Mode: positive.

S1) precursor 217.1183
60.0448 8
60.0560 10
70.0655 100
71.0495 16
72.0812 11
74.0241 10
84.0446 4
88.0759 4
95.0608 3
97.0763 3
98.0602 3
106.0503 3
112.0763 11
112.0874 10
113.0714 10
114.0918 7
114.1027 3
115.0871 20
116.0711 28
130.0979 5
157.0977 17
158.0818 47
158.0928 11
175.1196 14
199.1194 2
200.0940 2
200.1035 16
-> C9H17N2O4+; most likely C9H16N2O4 as [M+H]+. No structure assigned. Class: Carboxylic acids and derivatives. Estimated probability 0.93. It comes off at 372 s. Energy setting: 35.
Candidates for C9H16N2O4 [M+H]+, with the chance of each: 14% 2,5-Bis(acetylamino)pentanoic acid, CC(=O)NCCCC(NC(C)=O)C(=O)O | 4% 5-amino-2-(diacetylamino)pentanoic acid, CC(=O)N(C(C)=O)C(CCCN)C(=O)O | 82% something else
Assigned peaks: m/z 158.0818 C7H12NO3+ loss of C2H5NO | m/z 157.0977 C7H13N2O2+ loss of C2H4O2 | m/z 116.0711 C5H10NO2+ | m/z 115.0871 C5H11N2O+ | m/z 114.0918 C6H12NO+ | m/z 113.0714 C5H9N2O+ | m/z 112.0763 C6H10NO+ | m/z 84.0446 C4H6NO+ | m/z 74.0241 C2H4NO2+ | m/z 72.0812 C4H10N+ | m/z 71.0495 C4H7O+ | m/z 70.0655 C4H8N+ | m/z 60.0448 C2H6NO+

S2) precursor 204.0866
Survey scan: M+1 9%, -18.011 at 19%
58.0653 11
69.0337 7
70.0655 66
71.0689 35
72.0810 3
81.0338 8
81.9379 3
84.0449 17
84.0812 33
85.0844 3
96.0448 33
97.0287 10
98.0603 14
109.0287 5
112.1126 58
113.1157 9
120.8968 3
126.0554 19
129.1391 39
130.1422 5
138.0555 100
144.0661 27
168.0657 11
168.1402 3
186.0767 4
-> The ion is C8H14NO5+. Estimated probability 1.00. It comes off at 376 s. Energy setting: 35.
Assigned peaks: m/z 168.0657 C8H10NO3+ loss of 2 H2O | m/z 144.0661 C6H10NO3+ loss of C2H4O2 | m/z 138.0555 C7H8NO2+ loss of CH6O3 | m/z 126.0554 C6H8NO2+ loss of C2H6O3 | m/z 109.0287 C6H5O2+ loss of C2H9NO3 | m/z 98.0603 C5H8NO+ | m/z 97.0287 C5H5O2+ | m/z 96.0448 C5H6NO+ | m/z 84.0812 C5H10N+ | m/z 84.0449 C4H6NO+ | m/z 81.0338 C5H5O+ | m/z 70.0655 C4H8N+ | m/z 69.0337 C4H5O+ | m/z 58.0653 C3H8N+

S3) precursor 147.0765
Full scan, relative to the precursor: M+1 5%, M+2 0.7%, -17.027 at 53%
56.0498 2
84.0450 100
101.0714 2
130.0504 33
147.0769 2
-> Level 2: Glutamine | C5H10N2O3 | [M+H]+ | N=C(O)CCC(N)C(=O)O. It comes off at 377 s. Energy setting: 35.
Assigned peaks: m/z 147.0769 C5H11N2O3+ precursor | m/z 130.0504 C5H8NO3+ loss of NH3 | m/z 101.0714 C4H9N2O+ loss of CH2O2 | m/z 84.0450 C4H6NO+ loss of CH5NO2 | m/z 56.0498 C3H6N+ loss of C2H5NO3

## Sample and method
Species: Vibrio cholerae
Instrument: Thermo Fusion Orbitrap
Genotype: wild type
Method: hilic pos
Material: bacterial cells
Strain: N16961 background
Sample metadata: sample source: Bacterial origin
Dataset: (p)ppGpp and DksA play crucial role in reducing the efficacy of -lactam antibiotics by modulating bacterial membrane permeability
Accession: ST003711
